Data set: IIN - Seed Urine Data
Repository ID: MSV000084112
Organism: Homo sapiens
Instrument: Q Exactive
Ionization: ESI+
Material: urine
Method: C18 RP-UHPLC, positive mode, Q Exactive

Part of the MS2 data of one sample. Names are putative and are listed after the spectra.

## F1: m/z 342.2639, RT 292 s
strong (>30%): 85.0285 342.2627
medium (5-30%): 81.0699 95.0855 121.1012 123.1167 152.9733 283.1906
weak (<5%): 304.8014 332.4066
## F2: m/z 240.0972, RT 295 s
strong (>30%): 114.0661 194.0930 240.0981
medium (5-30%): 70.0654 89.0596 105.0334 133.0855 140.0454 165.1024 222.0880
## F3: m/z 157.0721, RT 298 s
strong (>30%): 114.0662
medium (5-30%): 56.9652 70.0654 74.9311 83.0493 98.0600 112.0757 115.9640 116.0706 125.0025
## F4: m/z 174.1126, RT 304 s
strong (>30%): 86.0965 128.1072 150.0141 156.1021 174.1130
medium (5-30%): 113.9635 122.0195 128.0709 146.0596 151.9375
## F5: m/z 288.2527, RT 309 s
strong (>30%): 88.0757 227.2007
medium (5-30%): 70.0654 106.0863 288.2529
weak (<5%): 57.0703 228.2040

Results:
F1 (342.2639): Lipid: CAR 12:1 (C19H35NO4, [M+H]+).
Peak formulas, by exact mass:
m/z 342.2627 precursor
m/z 283.1906 C16H27O4+ (C3H9N lost)
m/z 123.1167 C9H15+
m/z 121.1012 C9H13+
m/z 95.0855 C7H11+
m/z 85.0285 C4H5O2+
m/z 81.0699 C6H9+
F2 (240.0972): Ion formula probably C10H14N3O4+.
Peak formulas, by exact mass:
m/z 240.0981 precursor
m/z 222.0880 C10H12N3O3+ (H2O lost)
m/z 194.0930 C9H12N3O2+ (CH2O2 lost)
m/z 165.1024 C9H13N2O+ (CHNO3 lost)
m/z 140.0454 C5H6N3O2+
m/z 114.0661 C4H8N3O+
m/z 105.0334 C7H5O+
m/z 89.0596 C4H9O2+
m/z 70.0654 C4H8N+
F3 (157.0721): C5H9N4O2+; most likely C5H8N4O2 as [M+H]+. No structure assigned.
Peak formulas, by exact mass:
m/z 114.0662 C4H8N3O+ (HNCO lost)
m/z 70.0654 C4H8N+ (CHN3O2 lost)
F4 (174.1126): C8H16NO3+; most likely C8H15NO3 as [M+H]+. No structure assigned. Estimated probability 0.94.
Peak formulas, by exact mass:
m/z 174.1130 precursor
m/z 156.1021 C8H14NO2+ (H2O lost)
m/z 128.1072 C7H14NO+ (CH2O2 lost)
m/z 128.0709 C6H10NO2+ (C2H6O lost)
m/z 86.0965 C5H12N+ (C3H4O3 lost)
F5 (288.2527): Lauryl diethanolamide, C16H33NO3, [M+H]+, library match (level 2). SMILES CCCCCCCCCCCC(=O)N(CCO)CCO Branching and double-bond position are not determined by this spectrum.
Peak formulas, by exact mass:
m/z 288.2529 precursor
m/z 227.2007 C14H27O2+ (C2H7NO lost)
m/z 106.0863 C4H12NO2+
m/z 88.0757 C4H10NO+
m/z 70.0654 C4H8N+
